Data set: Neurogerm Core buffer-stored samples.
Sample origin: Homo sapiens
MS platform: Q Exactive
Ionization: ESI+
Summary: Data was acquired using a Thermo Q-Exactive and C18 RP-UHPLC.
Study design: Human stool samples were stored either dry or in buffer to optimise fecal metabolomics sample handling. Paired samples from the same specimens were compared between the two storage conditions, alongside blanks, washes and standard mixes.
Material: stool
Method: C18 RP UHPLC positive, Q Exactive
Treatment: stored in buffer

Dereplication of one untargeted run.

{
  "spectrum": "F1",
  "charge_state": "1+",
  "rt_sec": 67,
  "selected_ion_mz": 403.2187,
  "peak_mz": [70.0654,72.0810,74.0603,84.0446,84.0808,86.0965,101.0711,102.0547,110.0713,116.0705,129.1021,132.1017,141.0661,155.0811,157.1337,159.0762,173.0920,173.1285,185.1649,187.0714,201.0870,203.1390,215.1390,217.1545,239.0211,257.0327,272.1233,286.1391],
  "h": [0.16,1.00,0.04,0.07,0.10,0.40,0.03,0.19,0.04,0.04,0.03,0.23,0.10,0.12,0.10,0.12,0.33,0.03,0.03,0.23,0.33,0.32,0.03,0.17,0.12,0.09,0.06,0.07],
  "label": ["C4H8N+","C4H10N+","","C4H6NO+","C5H10N+","C5H12N+","","C4H8NO2+","","","","C6H14NO2+","C6H9N2O2+","C7H11N2O2+","C8H17N2O+","C6H11N2O3+","C7H13N2O3+","","","C7H11N2O4+","C8H13N2O4+","C9H19N2O3+","","C10H21N2O3+","","","C11H18N3O5+","C12H20N3O5+"]
}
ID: C17H31N4O7+; most likely C17H30N4O7 as [M+H]+. No structure assigned. Confidence 0.93.

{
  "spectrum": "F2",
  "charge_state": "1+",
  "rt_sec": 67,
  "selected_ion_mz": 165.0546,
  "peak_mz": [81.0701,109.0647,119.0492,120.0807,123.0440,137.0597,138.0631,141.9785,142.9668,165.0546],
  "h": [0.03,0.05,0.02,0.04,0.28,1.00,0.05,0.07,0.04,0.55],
  "label": ["","C7H9O+ loss of C2O2","","","C7H7O2+ loss of C2H2O","C8H9O2+ loss of CO","","","","C9H9O3+ precursor"]
}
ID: Composition C9H9O3+; not identified further. Confidence 1.00.

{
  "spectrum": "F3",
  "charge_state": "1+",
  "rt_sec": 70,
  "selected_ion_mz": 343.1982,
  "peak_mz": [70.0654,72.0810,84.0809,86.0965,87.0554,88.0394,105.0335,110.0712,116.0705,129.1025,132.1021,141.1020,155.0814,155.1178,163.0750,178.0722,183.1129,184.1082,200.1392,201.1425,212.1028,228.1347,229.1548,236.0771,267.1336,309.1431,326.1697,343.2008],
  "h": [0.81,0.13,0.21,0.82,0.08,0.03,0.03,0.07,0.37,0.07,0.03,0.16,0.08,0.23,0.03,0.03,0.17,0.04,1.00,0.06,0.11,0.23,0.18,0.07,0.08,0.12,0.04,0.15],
  "label": ["C4H8N+","C4H10N+","C5H10N+","C5H12N+","C3H7N2O+","","","C5H8N3+","C5H10NO2+","C6H13N2O+","","C7H13N2O+","C7H11N2O2+","C8H15N2O+","","","C9H15N2O2+","","C9H18N3O2+","","C9H14N3O3+","C10H18N3O3+","C11H21N2O3+","","C13H19N2O4+ loss of C2H8N2O","","","C15H27N4O5+ precursor"]
}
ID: C15H27N4O5+; most likely C15H26N4O5 as [M+H]+. No structure assigned. Class: Carboxylic acids and derivatives. Confidence 0.99.
Ranked candidates for C15H26N4O5 [M+H]+: 0.12 Asn-Ile-Pro, CCC(C)C(NC(=O)C(N)CC(N)=O)C(=O)N1CCCC1C(=O)O; 0.06 Asn-Leu-Pro, CC(C)CC(NC(=O)C(N)CC(N)=O)C(=O)N1CCCC1C(=O)O; 0.82 other

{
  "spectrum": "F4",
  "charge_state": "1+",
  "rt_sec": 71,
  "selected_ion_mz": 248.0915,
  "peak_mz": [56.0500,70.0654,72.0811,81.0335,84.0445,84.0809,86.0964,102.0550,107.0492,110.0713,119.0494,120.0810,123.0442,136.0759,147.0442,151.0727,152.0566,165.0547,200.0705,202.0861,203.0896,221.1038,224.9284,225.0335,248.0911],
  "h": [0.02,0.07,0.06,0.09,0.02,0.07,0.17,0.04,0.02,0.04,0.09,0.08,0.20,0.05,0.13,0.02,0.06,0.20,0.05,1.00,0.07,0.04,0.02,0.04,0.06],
  "label": ["","C4H8N+","","C5H5O+","","C5H10N+","","","","","C8H7O+","C8H10N+","C7H7O2+","C8H10NO+","C9H7O2+","","","C9H9O3+ loss of C4H5NO","C12H10NO2+ loss of CH4O2","C12H12NO2+ loss of CH2O2","","","","","C13H14NO4+ precursor"]
}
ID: C13H14NO4+; most likely C13H13NO4 as [M+H]+. No structure assigned. Confidence 0.84.
Ranked candidates for C13H13NO4 [M+H]+: 0.40 2-(but-2-ynoylamino)-3-(4-hydroxyphenyl)propanoic acid, CC#CC(=O)NC(Cc1ccc(O)cc1)C(=O)O; 0.60 other

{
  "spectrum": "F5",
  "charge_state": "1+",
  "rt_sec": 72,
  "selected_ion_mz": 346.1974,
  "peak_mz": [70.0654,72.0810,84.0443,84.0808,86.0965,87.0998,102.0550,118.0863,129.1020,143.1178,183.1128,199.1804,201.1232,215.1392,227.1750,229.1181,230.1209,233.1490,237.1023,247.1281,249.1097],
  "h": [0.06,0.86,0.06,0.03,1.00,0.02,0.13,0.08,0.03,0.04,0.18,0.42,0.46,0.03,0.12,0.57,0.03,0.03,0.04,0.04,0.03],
  "label": ["C4H8N+","C4H10N+","C4H6NO+","","C5H12N+","","C4H8NO2+","C5H12NO2+","","","C9H15N2O2+","C11H23N2O+","C9H17N2O3+","","C12H23N2O2+","C10H17N2O4+","","","","",""]
}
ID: C15H28N3O6+; most likely C15H27N3O6 as [M+H]+. No structure assigned. Confidence 0.98.

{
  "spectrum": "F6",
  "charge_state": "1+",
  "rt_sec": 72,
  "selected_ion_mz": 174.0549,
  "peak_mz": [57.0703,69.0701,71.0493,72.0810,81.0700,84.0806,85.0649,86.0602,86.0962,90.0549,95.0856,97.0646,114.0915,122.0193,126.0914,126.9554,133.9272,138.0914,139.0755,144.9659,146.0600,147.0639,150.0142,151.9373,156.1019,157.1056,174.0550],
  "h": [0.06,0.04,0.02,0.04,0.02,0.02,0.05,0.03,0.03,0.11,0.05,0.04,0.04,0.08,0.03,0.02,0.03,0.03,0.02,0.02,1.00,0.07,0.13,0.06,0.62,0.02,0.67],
  "label": ["","","","","","","","","","","","","","","","","","","","","C9H8NO+ loss of CO","","","","","","C10H8NO2+ precursor"]
}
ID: C10H8NO2+; most likely C10H7NO2 as [M+H]+. No structure assigned. Confidence 0.94.
Ranked candidates for C10H7NO2 [M+H]+: 0.46 2-quinolinecarboxylic acid, O=C(O)c1ccc2ccccc2n1; 0.54 other

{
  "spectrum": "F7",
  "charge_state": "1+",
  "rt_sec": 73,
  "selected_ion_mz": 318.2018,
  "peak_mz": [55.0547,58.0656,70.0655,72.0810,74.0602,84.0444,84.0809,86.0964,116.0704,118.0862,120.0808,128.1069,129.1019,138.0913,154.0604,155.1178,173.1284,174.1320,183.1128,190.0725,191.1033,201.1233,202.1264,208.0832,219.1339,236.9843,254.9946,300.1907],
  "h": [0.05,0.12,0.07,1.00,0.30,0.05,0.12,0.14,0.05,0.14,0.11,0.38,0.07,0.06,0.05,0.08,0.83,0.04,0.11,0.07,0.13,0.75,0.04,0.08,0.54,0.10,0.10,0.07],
  "label": ["C4H7+","C3H8N+","C4H8N+","C4H10N+","C3H8NO+","C4H6NO+","C5H10N+","C5H12N+","C5H10NO2+","C5H12NO2+","C8H10N+","C7H14NO+","C6H13N2O+","C8H12NO+","C6H8N3O2+","C8H15N2O+","C8H17N2O2+","","C9H15N2O2+","","C7H15N2O4+","C9H17N2O3+","","","C9H19N2O4+ loss of C5H9NO","","","C14H26N3O4+ loss of H2O"]
}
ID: C14H28N3O5+; most likely C14H27N3O5 as [M+H]+. No structure assigned. Confidence 0.99.
Ranked candidates for C14H27N3O5 [M+H]+: 0.49 Val-Thr-Val, CC(C)C(N)C(=O)NC(C(=O)NC(C(=O)O)C(C)C)C(C)O; 0.51 other

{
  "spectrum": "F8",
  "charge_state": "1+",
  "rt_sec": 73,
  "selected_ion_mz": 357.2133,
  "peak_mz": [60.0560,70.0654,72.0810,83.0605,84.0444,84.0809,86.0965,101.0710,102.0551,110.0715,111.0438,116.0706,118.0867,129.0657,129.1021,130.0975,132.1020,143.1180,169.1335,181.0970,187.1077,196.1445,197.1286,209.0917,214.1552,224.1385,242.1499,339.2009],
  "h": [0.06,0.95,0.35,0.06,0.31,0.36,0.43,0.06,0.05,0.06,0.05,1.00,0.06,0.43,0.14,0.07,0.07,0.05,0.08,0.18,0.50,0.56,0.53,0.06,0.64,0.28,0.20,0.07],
  "label": ["","C4H8N+","C4H10N+","C4H7N2+","C4H6NO+","C5H10N+","C5H12N+","C4H9N2O+","C4H8NO2+","C5H8N3+","C6H7O2+","C5H10NO2+","C5H12NO2+","C5H9N2O2+","C6H13N2O+","C5H12N3O+","C6H14NO2+","C7H15N2O+","C9H17N2O+","C9H13N2O2+","C8H15N2O3+","C10H18N3O+","C10H17N2O2+","C10H13N2O3+","C10H20N3O2+","C11H18N3O2+","C11H20N3O3+","C16H27N4O4+ loss of H2O"]
}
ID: C16H29N4O5+; most likely C16H28N4O5 as [M+H]+. No structure assigned. Confidence 0.98.
Ranked candidates for C16H28N4O5 [M+H]+: 0.14 Gln-Ile-Pro, CCC(C)C(NC(=O)C(N)CCC(N)=O)C(=O)N1CCCC1C(=O)O; 0.08 Gln-Leu-Pro, CC(C)CC(NC(=O)C(N)CCC(N)=O)C(=O)N1CCCC1C(=O)O; 0.78 other

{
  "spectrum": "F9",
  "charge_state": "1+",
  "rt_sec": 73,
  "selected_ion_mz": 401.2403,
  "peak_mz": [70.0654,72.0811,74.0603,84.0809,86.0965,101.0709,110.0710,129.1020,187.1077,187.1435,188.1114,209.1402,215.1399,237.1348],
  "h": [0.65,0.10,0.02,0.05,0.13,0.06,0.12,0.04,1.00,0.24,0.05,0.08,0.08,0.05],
  "label": ["C4H8N+","C4H10N+","","C5H10N+","C5H12N+","C4H9N2O+","C5H8N3+","","C8H15N2O3+","C9H19N2O2+","","C10H17N4O+","C10H19N2O3+","C11H17N4O2+"]
}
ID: C18H33N4O6+; most likely C18H32N4O6 as [M+H]+. No structure assigned. Class: Polypeptides. Confidence 0.99.
Ranked candidates for C18H32N4O6 [M+H]+: 0.08 CCC(C)C(NC(=O)C(N)C(C)O)C(=O)N1CCCC1C(=O)NC(C)C(=O)O (in silico); 0.06 CC(C)CC(NC(=O)C(N)C(C)O)C(=O)N1CCCC1C(=O)NC(C)C(=O)O (in silico); 0.86 other

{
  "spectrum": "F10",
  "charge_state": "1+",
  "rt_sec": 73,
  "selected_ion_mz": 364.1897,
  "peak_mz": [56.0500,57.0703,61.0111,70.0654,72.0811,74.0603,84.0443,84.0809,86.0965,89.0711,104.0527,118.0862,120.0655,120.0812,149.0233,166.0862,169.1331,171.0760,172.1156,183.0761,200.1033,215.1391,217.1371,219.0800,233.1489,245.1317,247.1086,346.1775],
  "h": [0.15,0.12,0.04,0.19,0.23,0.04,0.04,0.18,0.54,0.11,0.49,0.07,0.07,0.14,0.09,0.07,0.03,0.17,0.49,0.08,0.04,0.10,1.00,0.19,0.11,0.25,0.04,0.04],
  "label": ["C3H6N+","C4H9+","","C4H8N+","C4H10N+","","C4H6NO+","C5H10N+","C5H12N+","C3H9N2O+","C4H10NS+","C5H12NO2+","C4H10NO3+","C8H10N+","C8H5O3+","C9H12NO2+","","C7H11N2O3+","C9H18NS+","C8H11N2O3+","C8H14N3O3+","C10H19N2O3+","C10H21N2OS+","C8H15N2O3S+","C10H21N2O4+","C11H21N2O2S+","",""]
}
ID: C15H30N3O5S+; most likely C15H29N3O5S as [M+H]+. No structure assigned. Confidence 0.97.

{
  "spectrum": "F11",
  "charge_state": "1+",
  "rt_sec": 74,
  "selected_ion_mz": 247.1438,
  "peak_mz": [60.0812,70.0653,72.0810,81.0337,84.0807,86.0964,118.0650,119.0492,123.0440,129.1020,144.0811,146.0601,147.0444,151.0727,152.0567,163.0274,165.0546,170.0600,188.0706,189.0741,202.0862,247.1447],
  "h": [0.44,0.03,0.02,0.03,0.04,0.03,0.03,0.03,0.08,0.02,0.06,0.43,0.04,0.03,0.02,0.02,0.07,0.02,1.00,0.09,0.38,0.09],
  "label": ["C3H10N+","","","","","","C8H8N+","","","","C10H10N+","C9H8NO+","","","","","","C11H8NO+ loss of C3H11NO","C11H10NO2+ loss of C3H9N","","","C14H19N2O2+ precursor"]
}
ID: Level 3: C14H18N2O2 | [M+H]+ | Hypaphorine or isomer | C[N+](C)(C)C(Cc1c[nH]c2ccccc12)C(=O)[O-]. Class: Carboxylic acids and derivatives.

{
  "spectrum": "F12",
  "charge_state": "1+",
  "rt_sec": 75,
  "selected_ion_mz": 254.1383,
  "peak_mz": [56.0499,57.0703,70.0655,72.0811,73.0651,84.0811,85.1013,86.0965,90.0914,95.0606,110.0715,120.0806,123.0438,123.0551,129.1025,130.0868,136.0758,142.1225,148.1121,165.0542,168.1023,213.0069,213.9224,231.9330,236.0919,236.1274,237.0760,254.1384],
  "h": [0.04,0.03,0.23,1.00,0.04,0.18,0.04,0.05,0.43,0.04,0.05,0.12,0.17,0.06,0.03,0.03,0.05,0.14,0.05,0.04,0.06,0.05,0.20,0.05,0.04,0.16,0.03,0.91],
  "label": ["","","C4H8N+","C4H10N+","C4H9O+","C5H10N+","C6H13+","C5H12N+","C4H12NO+","","","C8H10N+","C7H7O2+","","","","C8H10NO+","C8H16NO+","C10H14N+","","C9H14NO2+ loss of C4H6O2","","","","","C13H18NO3+ loss of H2O","","C13H20NO4+ precursor"]
}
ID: C13H20NO4+; most likely C13H19NO4 as [M+H]+. No structure assigned. Confidence 0.79.

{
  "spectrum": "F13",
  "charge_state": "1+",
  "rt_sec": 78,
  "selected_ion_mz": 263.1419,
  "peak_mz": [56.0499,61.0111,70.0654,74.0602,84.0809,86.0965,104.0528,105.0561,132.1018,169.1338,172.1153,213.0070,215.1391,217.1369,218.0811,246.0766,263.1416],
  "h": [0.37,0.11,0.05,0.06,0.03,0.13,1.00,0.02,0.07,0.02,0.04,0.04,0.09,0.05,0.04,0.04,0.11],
  "label": ["C3H6N+","C2H5S+","C4H8N+","C3H8NO+","","C5H12N+","C4H10NS+","","C6H14NO2+","","C9H18NS+ loss of C2H5NO3","","C10H19N2O3+ loss of CH4S","C10H21N2OS+ loss of CH2O2","","","C11H23N2O3S+ precursor"]
}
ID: C11H23N2O3S+; most likely C11H22N2O3S as [M+H]+. No structure assigned. Class: Carboxylic acids and derivatives. Confidence 0.99.
Ranked candidates for C11H22N2O3S [M+H]+: 0.30 methionylisoleucine, CCC(C)C(NC(=O)C(N)CCSC)C(=O)O; 0.17 Met-Leu, CSCCC(N)C(=O)NC(CC(C)C)C(=O)O; 0.53 other

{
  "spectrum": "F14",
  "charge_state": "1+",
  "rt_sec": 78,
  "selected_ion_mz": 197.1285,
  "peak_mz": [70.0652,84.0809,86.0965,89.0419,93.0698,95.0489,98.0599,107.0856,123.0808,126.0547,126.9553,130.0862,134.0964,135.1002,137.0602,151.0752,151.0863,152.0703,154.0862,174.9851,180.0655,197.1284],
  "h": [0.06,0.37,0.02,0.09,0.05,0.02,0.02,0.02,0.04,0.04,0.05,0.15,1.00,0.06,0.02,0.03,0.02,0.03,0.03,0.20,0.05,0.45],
  "label": ["C4H8N+","C5H10N+","","","C7H9+","","","","C8H11O+ loss of C2H6N2O","","","C6H12NO2+ loss of C4H5N","C9H12N+ loss of CH5NO2","","","","","","","","","C10H17N2O2+ precursor"]
}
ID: C10H17N2O2+; most likely C10H16N2O2 as [M+H]+. No structure assigned. Class: Carboxylic acids and derivatives. Confidence 0.93.
Ranked candidates for C10H16N2O2 [M+H]+: 0.35 alpha-Amino-1H-pyrrole-1-hexanoic acid, NC(CCCCn1cccc1)C(=O)O; 0.06 Amyclenomycin, NC1C=CC(CCC(N)C(=O)O)C=C1; 0.59 other

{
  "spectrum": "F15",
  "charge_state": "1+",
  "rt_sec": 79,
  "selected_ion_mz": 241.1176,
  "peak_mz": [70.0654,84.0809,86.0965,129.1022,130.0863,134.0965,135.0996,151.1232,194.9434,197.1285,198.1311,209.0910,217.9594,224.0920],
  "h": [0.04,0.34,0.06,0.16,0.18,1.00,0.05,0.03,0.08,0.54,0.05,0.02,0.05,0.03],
  "label": ["","C5H10N+","C5H12N+","C6H13N2O+","C6H12NO2+","C9H12N+","","","","C10H17N2O2+ loss of CO2","","","",""]
}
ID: C11H17N2O4+; most likely C11H16N2O4 as [M+H]+. No structure assigned. Confidence 0.90.
Ranked candidates for C11H16N2O4 [M+H]+: 0.12 NC(CCCCn1cccc1C(=O)O)C(=O)O (in silico); 0.88 other

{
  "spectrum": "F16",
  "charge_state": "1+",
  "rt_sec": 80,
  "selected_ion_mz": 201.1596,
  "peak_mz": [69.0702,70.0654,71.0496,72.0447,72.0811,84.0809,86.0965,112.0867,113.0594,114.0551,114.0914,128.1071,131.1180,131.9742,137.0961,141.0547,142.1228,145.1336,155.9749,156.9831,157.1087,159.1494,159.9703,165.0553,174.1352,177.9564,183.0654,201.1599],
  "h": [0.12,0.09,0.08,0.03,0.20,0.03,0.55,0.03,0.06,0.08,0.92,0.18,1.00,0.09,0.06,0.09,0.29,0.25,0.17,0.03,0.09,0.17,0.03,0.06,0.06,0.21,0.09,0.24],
  "label": ["C5H9+","C4H8N+","C4H7O+","","C4H10N+","","C5H12N+","","C6H9O2+ loss of C4H12N2","C5H8NO2+ loss of C5H13N","C6H12NO+ loss of C4H9NO","C7H14NO+ loss of C3H7NO","C6H15N2O+ loss of C4H6O","","C9H13O+ loss of CH8N2O","","C8H16NO+ loss of C2H5NO","C7H17N2O+ loss of C3H4O","","","","C8H19N2O+ loss of C2H2O","","","","","","C10H21N2O2+ precursor"]
}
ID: C10H21N2O2+; most likely C10H20N2O2 as [M+H]+. No structure assigned. Confidence 0.96.

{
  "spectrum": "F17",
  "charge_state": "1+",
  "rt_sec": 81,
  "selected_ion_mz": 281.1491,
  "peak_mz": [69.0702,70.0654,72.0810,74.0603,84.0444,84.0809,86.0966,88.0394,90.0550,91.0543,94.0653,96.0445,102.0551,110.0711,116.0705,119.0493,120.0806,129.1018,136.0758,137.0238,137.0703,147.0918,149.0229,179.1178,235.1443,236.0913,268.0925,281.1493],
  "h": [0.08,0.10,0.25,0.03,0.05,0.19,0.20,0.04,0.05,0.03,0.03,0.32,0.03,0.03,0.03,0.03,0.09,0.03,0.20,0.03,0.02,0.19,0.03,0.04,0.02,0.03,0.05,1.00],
  "label": ["C5H9+","C4H8N+","C4H10N+","C3H8NO+","C4H6NO+","C5H10N+","C5H12N+","C3H6NO2+","C3H8NO2+","C7H7+","C6H8N+","C5H6NO+","C4H8NO2+","","C5H10NO2+","C8H7O+","C8H10N+","C6H13N2O+","C8H10NO+","C7H5O3+","C7H9N2O+","C9H11N2+","C8H5O3+","C10H15N2O+","C13H19N2O2+ loss of CH2O2","C12H14NO4+ loss of C2H7N","","C14H21N2O4+ precursor"]
}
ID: C14H21N2O4+; most likely C14H20N2O4 as [M+H]+. No structure assigned. Confidence 0.76.

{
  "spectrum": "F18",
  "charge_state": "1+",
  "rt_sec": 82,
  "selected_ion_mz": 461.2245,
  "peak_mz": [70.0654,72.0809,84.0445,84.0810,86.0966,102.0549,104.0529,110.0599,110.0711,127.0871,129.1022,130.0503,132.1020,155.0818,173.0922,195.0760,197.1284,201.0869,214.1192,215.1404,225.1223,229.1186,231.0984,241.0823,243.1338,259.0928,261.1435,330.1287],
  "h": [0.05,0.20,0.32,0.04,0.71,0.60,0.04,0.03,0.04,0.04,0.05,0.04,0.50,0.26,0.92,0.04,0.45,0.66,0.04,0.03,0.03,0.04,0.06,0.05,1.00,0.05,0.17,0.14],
  "label": ["C4H8N+","C4H10N+","C4H6NO+","C5H10N+","C5H12N+","C4H8NO2+","","","","C6H11N2O+","C6H13N2O+","C5H8NO3+","C6H14NO2+","C7H11N2O2+","C7H13N2O3+","C9H11N2O3+","C10H17N2O2+","C8H13N2O4+","","","","C10H17N2O4+","C9H15N2O5+","C10H13N2O5+","C11H19N2O4+","C10H15N2O6+","C11H21N2O5+","C13H20N3O7+"]
}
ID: C19H33N4O9+; most likely C19H32N4O9 as [M+H]+. No structure assigned. Class: Polypeptides. Confidence 0.99.

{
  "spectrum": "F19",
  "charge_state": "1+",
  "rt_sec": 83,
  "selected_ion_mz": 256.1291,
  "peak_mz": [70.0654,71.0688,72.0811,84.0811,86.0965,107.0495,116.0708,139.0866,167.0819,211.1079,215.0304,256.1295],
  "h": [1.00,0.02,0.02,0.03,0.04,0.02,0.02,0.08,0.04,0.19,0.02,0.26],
  "label": ["C4H8N+","","","","C5H12N+","","","C7H11N2O+","","C10H15N2O3+ loss of CH3NO","","C11H18N3O4+ precursor"]
}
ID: Composition C11H18N3O4+; not identified further. Confidence 0.90.

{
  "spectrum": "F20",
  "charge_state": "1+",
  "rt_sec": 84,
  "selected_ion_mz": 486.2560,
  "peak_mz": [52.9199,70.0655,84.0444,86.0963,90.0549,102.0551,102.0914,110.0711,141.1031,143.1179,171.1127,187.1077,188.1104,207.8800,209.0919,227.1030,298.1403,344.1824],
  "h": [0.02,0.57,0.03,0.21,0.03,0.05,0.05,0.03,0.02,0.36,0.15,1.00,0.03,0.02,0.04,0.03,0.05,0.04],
  "label": ["","C4H8N+","","C5H12N+","","C4H8NO2+","C5H12NO+","","","C7H15N2O+","C8H15N2O2+","C8H15N2O3+","","","C10H13N2O3+","","C13H20N3O5+",""]
}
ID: C21H36N5O8+; most likely C21H35N5O8 as [M+H]+. No structure assigned. Confidence 0.98.
